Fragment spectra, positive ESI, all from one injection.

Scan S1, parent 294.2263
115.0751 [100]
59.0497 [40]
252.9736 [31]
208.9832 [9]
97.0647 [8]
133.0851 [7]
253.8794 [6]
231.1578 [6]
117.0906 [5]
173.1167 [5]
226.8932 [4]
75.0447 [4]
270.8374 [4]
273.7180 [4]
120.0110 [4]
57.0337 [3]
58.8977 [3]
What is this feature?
Likely formula C14H28O5 ([M+NH4]+, ion C14H32NO5+). It comes off at 640 s.
Peaks: 231.1578: C12H23O4+ loss of C2H9NO | 133.0851: C6H13O3+ | 117.0906: C6H13O2+ | 115.0751: C6H11O2+ | 97.0647: C6H9O+ | 59.0497: C3H7O+

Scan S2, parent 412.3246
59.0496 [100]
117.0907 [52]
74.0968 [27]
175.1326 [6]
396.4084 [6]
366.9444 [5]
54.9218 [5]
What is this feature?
Composition C20H46NO7+; not identified further. Class: Organooxygen compounds. It comes off at 754 s.
Peaks: 175.1326: C9H19O3+ | 117.0907: C6H13O2+ | 59.0496: C3H7O+

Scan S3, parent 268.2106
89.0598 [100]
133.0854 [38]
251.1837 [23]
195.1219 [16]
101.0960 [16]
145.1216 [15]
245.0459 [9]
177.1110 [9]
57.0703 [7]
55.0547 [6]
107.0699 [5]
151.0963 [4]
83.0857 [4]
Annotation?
Tetraethyleneglycol monobutyl ether, CCCCOCCOCCOCCOCCO; C12H26O5, [M+NH4]+. No standard was run. Class: Organooxygen compounds. It comes off at 718 s.
Chance of each structure for C12H26O5 [M+NH4]+: 0.91 Tetraethyleneglycol monobutyl ether, CCCCOCCOCCOCCOCCO | 0.09 none of these
Peaks: 251.1837: C12H27O5+ loss of NH3 | 195.1219: C8H19O5+ (piece *OCCOCCOCCOCCO) | 151.0963: C6H15O4+ (piece *OCCOCCOCCO) | 145.1216: C8H17O2+ (piece *CCOCCOCCCC) | 133.0854: C6H13O3+ (piece *CCOCCOCCO) | 107.0699: C4H11O3+ (piece *OCCOCCO) | 101.0960: C6H13O+ (piece *CCOCCCC) | 89.0598: C4H9O2+ (piece *CCOCCO) | 57.0703: C4H9+ (piece *CCCC) | 55.0547: C4H7+

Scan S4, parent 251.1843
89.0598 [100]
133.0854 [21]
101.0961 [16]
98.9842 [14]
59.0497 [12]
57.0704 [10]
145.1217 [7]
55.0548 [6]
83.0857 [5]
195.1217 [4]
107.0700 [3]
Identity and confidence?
Putatively Tetraethyleneglycol monobutyl ether (C12H26O5, [M+H]+): CCCCOCCOCCOCCOCCO. It comes off at 725 s.
Peaks: 195.1217: C8H19O5+ (piece *OCCOCCOCCOCCO) | 145.1217: C8H17O2+ (piece *CCOCCOCCCC) | 133.0854: C6H13O3+ (piece *CCOCCOCCO) | 107.0700: C4H11O3+ (piece *OCCOCCO) | 101.0961: C6H13O+ (piece *CCOCCCC) | 89.0598: C4H9O2+ (piece *CCOCCO) | 83.0857: C6H11+ | 59.0497: C3H7O+ | 57.0704: C4H9+ (piece *CCCC) | 55.0548: C4H7+

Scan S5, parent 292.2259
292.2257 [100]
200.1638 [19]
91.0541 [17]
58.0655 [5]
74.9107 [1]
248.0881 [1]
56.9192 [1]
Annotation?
Likely formula C18H30NO2 ([M]+, ion C18H30NO2+). Class: Benzene and substituted derivatives. It comes off at 727 s.
Chance of each structure for C18H30NO2 [M]+: 0.13 C[N+](C)(CCCCCCCCC(=O)O)Cc1ccccc1 (in silico) | 0.87 none of these
Peaks: 292.2257: C18H30NO2+ precursor | 200.1638: C11H22NO2+ loss of C7H8 | 91.0541: C7H7+ | 58.0655: C3H8N+

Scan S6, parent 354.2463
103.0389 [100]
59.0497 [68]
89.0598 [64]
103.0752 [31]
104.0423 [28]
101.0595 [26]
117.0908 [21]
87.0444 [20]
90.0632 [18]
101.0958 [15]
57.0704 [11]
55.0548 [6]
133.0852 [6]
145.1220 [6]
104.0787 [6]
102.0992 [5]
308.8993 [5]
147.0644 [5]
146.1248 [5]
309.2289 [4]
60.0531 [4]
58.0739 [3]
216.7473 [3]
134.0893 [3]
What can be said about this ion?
Likely formula C16H32O7 ([M+NH4]+, ion C16H36NO7+). It comes off at 768 s.
Chance of each structure for C16H32O7 [M+NH4]+: 0.09 CCCCOCCOCCOCCOCCOCC(=O)OCC (in silico) | 0.03 CCCCOCCOCCOCCOCCOCCC(=O)OC | 0.88 none of these
Peaks: 147.0644: C6H11O4+ | 145.1220: C8H17O2+ | 133.0852: C6H13O3+ | 117.0908: C6H13O2+ | 103.0752: C5H11O2+ | 103.0389: C4H7O3+ | 101.0958: C6H13O+ | 101.0595: C5H9O2+ | 89.0598: C4H9O2+ | 87.0444: C4H7O2+ | 59.0497: C3H7O+ | 57.0704: C4H9+ | 55.0548: C4H7+

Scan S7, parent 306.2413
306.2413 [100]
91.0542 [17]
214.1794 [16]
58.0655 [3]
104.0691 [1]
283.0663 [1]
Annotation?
Likely formula C19H32NO2 ([M]+, ion C19H32NO2+). Class: Benzene and substituted derivatives. It comes off at 774 s.
Chance of each structure for C19H32NO2 [M]+: 0.21 C[N+](C)(CCCCCCCCCC(=O)O)Cc1ccccc1 (in silico) | 0.79 none of these
Peaks: 306.2413: C19H32NO2+ precursor | 214.1794: C12H24NO2+ loss of C7H8 | 91.0542: C7H7+ | 58.0655: C3H8N+

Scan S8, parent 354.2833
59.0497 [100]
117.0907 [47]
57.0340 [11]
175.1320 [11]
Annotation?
Likely formula C17H36O6 ([M+NH4]+, ion C17H40NO6+). Class: Organooxygen compounds. It comes off at 711 s.
Chance of each structure for C17H36O6 [M+NH4]+: 0.46 CCOCC(C)OCC(C)OCC(C)OCC(C)OCC(C)O | 0.29 CCOC(C)COC(C)COC(C)COC(C)COC(C)CO | 0.25 none of these
Peaks: 175.1320: C9H19O3+ | 117.0907: C6H13O2+ | 59.0497: C3H7O+ | 57.0340: C3H5O+

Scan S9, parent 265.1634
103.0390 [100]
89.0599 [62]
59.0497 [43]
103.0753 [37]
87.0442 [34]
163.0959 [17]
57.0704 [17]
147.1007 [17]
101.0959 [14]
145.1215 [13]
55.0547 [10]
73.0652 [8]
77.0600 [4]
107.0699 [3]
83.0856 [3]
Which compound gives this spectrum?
Likely formula C12H24O6 ([M+H]+, ion C12H25O6+). Class: Carboxylic acids and derivatives. It comes off at 744 s.
Peaks: 163.0959: C7H15O4+ | 147.1007: C7H15O3+ | 145.1215: C8H17O2+ | 103.0753: C5H11O2+ | 103.0390: C4H7O3+ | 101.0959: C6H13O+ | 89.0599: C4H9O2+ | 87.0442: C4H7O2+ | 77.0600: C3H9O2+ | 73.0652: C4H9O+ | 59.0497: C3H7O+ | 57.0704: C4H9+ | 55.0547: C4H7+

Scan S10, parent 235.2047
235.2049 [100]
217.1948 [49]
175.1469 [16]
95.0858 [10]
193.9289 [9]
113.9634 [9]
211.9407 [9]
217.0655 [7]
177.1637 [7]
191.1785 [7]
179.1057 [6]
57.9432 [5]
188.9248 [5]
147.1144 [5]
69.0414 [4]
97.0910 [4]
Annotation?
Composition C16H27O+; not identified further. It comes off at 642 s.
Chance of each structure for C16H26O [M+H]+: 0.13 CCCC1OC2CCCCC2C2=CCCCC21 | 0.08 4-(2,2,4,6,6-pentamethylcyclohex-3-en-1-yl)pent-3-en-2-one, CC(=O)C=C(C)C1C(C)(C)C=C(C)CC1(C)C | 0.08 CC(C)C1OC2CCCCC2C2=CCCCC21 | 0.71 none of these
Peaks: 235.2049: C16H27O+ precursor | 217.1948: C16H25+ loss of H2O | 191.1785: C14H23+ loss of C2H4O | 177.1637: C13H21+ loss of C3H6O | 175.1469: C13H19+ loss of C3H8O | 95.0858: C7H11+

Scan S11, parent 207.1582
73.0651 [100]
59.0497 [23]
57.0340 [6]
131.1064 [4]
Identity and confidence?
Likely formula C10H22O4 ([M+H]+, ion C10H23O4+). Class: Organooxygen compounds. It comes off at 640 s.
Chance of each structure for C10H22O4 [M+H]+: 0.37 COCC(C)OCC(C)OCC(C)O | 0.07 2-[2-(2-methoxypropoxy)propoxy]propan-1-ol, COC(C)COC(C)COC(C)CO | 0.05 1-[2-(2-methoxypropoxy)propoxy]propan-2-ol, COC(C)COC(C)COCC(C)O | 0.51 none of these
Peaks: 73.0651: C4H9O+ | 59.0497: C3H7O+ | 57.0340: C3H5O+

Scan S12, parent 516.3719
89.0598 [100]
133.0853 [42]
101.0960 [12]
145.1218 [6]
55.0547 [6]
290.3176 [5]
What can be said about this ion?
Likely formula C24H50O10 ([M+NH4]+, ion C24H54NO10+). Class: Organooxygen compounds. It comes off at 777 s.
Chance of each structure for C24H50O10 [M+NH4]+: 0.18 CCCCOCCOCCOCCOCCOCCOCCOCCOCCOCCOCC | 0.07 CCCCCCOCCOCCOCCOCCOCCOCCOCCOCCOCCO | 0.75 none of these
Peaks: 145.1218: C8H17O2+ | 133.0853: C6H13O3+ | 101.0960: C6H13O+ | 89.0598: C4H9O2+ | 55.0547: C4H7+

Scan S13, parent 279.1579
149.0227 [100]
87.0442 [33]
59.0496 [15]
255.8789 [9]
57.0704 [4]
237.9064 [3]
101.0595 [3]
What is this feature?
Likely formula C16H22O4 ([M+H]+, ion C16H23O4+). Class: Benzene and substituted derivatives. It comes off at 725 s.
Peaks: 149.0227: C8H5O3+ | 87.0442: C4H7O2+ | 59.0496: C3H7O+

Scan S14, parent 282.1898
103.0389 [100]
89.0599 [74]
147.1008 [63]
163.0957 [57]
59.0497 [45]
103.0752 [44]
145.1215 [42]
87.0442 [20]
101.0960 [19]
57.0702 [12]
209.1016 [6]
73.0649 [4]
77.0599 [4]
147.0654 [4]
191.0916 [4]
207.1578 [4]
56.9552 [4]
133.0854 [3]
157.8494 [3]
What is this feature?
Likely formula C12H24O6 ([M+NH4]+, ion C12H28NO6+). Class: Carboxylic acids and derivatives. It comes off at 744 s.
Chance of each structure for C12H24O6 [M+NH4]+: 0.51 2-[2-[2-(2-butoxyethoxy)ethoxy]ethoxy]acetic acid, CCCCOCCOCCOCCOCC(=O)O | 0.49 none of these
Peaks: 209.1016: C8H17O6+ loss of C4H11N | 163.0957: C7H15O4+ | 147.1008: C7H15O3+ | 147.0654: C6H11O4+ | 145.1215: C8H17O2+ | 103.0752: C5H11O2+ | 103.0389: C4H7O3+ | 101.0960: C6H13O+ | 89.0599: C4H9O2+ | 87.0442: C4H7O2+ | 77.0599: C3H9O2+ | 73.0649: C4H9O+ | 59.0497: C3H7O+ | 57.0702: C4H9+

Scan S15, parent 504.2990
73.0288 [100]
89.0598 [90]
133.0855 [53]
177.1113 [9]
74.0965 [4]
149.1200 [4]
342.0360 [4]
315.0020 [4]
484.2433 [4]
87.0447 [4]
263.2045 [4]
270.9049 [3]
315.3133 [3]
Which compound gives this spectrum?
Likely formula C21H42O12 ([M+NH4]+, ion C21H46NO12+). Class: Carboxylic acids and derivatives. It comes off at 641 s.
Peaks: 177.1113: C8H17O4+ | 133.0855: C6H13O3+ | 89.0598: C4H9O2+ | 73.0288: C3H5O2+

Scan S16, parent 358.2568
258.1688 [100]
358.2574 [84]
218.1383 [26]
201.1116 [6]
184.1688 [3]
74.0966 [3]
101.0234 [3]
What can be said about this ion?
Likely formula C19H35NO5 ([M+H]+, ion C19H36NO5+). Class: Fatty Acyls. It comes off at 724 s.
Chance of each structure for C19H35NO5 [M+H]+: 0.16 CCC(CC)(C(=O)OC)C(=O)OCCN1C(C)(C)CC(O)CC1(C)C | 0.13 CCCCOC(=O)CCC(=O)OCCN1C(C)(C)CC(O)CC1(C)C (in silico) | 0.71 none of these
Peaks: 358.2574: C19H36NO5+ precursor | 258.1688: C13H24NO4+ | 218.1383: C10H20NO4+ | 201.1116: C10H17O4+

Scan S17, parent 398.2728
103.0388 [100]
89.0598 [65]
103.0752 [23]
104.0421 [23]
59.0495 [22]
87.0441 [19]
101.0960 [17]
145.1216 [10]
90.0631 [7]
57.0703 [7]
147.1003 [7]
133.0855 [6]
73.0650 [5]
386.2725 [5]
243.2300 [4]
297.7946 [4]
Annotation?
Likely formula C18H36O8 ([M+NH4]+, ion C18H40NO8+). Class: Carboxylic acids and derivatives. It comes off at 776 s.
Peaks: 147.1003: C7H15O3+ | 145.1216: C8H17O2+ | 133.0855: C6H13O3+ | 103.0752: C5H11O2+ | 103.0388: C4H7O3+ | 101.0960: C6H13O+ | 89.0598: C4H9O2+ | 87.0441: C4H7O2+ | 73.0650: C4H9O+ | 59.0495: C3H7O+ | 57.0703: C4H9+

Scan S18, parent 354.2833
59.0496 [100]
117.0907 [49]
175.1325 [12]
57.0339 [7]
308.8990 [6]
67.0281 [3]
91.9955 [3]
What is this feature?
Likely formula C17H36O6 ([M+NH4]+, ion C17H40NO6+). Class: Organooxygen compounds. It comes off at 690 s.
Chance of each structure for C17H36O6 [M+NH4]+: 0.46 CCOCC(C)OCC(C)OCC(C)OCC(C)OCC(C)O | 0.29 CCOC(C)COC(C)COC(C)COC(C)COC(C)CO | 0.25 none of these
Peaks: 175.1325: C9H19O3+ | 117.0907: C6H13O2+ | 59.0496: C3H7O+ | 57.0339: C3H5O+

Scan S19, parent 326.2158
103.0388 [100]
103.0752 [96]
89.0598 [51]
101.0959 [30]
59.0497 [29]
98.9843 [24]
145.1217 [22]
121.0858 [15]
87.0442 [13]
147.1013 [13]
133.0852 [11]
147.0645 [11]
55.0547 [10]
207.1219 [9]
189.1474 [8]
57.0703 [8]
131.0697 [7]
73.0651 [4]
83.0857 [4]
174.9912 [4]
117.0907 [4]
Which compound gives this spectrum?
Likely formula C14H28O7 ([M+NH4]+, ion C14H32NO7+). It comes off at 756 s.
Chance of each structure for C14H28O7 [M+NH4]+: 0.46 2-[2-[2-[2-(2-butoxyethoxy)ethoxy]ethoxy]ethoxy]acetic acid, CCCCOCCOCCOCCOCCOCC(=O)O | 0.54 none of these
Peaks: 207.1219: C9H19O5+ | 189.1474: C10H21O3+ | 147.1013: C7H15O3+ | 147.0645: C6H11O4+ | 145.1217: C8H17O2+ | 133.0852: C6H13O3+ | 131.0697: C6H11O3+ | 121.0858: C5H13O3+ | 103.0752: C5H11O2+ | 103.0388: C4H7O3+ | 101.0959: C6H13O+ | 89.0598: C4H9O2+ | 87.0442: C4H7O2+ | 83.0857: C6H11+ | 73.0651: C4H9O+ | 59.0497: C3H7O+ | 57.0703: C4H9+ | 55.0547: C4H7+

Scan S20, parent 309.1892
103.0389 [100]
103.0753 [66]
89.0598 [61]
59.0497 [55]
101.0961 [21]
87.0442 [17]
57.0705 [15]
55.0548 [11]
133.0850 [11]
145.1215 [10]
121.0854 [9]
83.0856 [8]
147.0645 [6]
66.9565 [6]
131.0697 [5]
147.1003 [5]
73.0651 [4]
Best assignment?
Likely formula C14H28O7 ([M+H]+, ion C14H29O7+). It comes off at 756 s.
Chance of each structure for C14H28O7 [M+H]+: 0.41 2-[2-[2-[2-(2-butoxyethoxy)ethoxy]ethoxy]ethoxy]acetic acid, CCCCOCCOCCOCCOCCOCC(=O)O | 0.59 none of these
Peaks: 147.1003: C7H15O3+ | 147.0645: C6H11O4+ | 145.1215: C8H17O2+ | 133.0850: C6H13O3+ | 131.0697: C6H11O3+ | 121.0854: C5H13O3+ | 103.0753: C5H11O2+ | 103.0389: C4H7O3+ | 101.0961: C6H13O+ | 89.0598: C4H9O2+ | 87.0442: C4H7O2+ | 83.0856: C6H11+ | 73.0651: C4H9O+ | 59.0497: C3H7O+ | 57.0705: C4H9+ | 55.0548: C4H7+

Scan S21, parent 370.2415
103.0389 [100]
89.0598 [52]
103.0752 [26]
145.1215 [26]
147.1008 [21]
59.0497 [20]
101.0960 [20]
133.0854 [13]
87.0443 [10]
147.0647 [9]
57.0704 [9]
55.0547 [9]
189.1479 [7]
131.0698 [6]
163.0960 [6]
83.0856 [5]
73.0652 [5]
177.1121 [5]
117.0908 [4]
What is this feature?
Likely formula C16H32O8 ([M+NH4]+, ion C16H36NO8+). It comes off at 766 s.
Chance of each structure for C16H32O8 [M+NH4]+: 0.43 CCCCOCCOCCOCCOCCOCCOCC(=O)O | 0.57 none of these
Peaks: 189.1479: C10H21O3+ | 177.1121: C8H17O4+ | 163.0960: C7H15O4+ | 147.1008: C7H15O3+ | 147.0647: C6H11O4+ | 145.1215: C8H17O2+ | 133.0854: C6H13O3+ | 131.0698: C6H11O3+ | 117.0908: C6H13O2+ | 103.0752: C5H11O2+ | 103.0389: C4H7O3+ | 101.0960: C6H13O+ | 89.0598: C4H9O2+ | 87.0443: C4H7O2+ | 83.0856: C6H11+ | 73.0652: C4H9O+ | 59.0497: C3H7O+ | 57.0704: C4H9+ | 55.0547: C4H7+

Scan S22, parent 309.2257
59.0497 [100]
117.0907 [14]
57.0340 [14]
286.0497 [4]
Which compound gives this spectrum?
Likely formula C15H32O6 ([M+H]+, ion C15H33O6+). Class: Organooxygen compounds. It comes off at 713 s.
Chance of each structure for C15H32O6 [M+H]+: 0.28 PPG (5), CC(O)COC(C)COC(C)COC(C)COC(C)CO | 0.08 CC(O)COCC(C)OC(C)COCC(C)OC(C)CO | 0.04 CC(O)COC(C)COCC(C)OCC(C)OCC(C)O | 0.03 OCCCOCCCOCCCOCCCOCCCO | 0.57 none of these
Peaks: 117.0907: C6H13O2+ | 59.0497: C3H7O+ | 57.0340: C3H5O+

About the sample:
Organism or sample type: Postechiella marina
MS platform: Q Exactive Plus
Preparation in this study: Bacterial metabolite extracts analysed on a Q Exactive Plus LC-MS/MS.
Setting: Wadden Sea isolate
Material: bacterial metabolite extract
Dataset: microbeMASST submission MPI Bremen
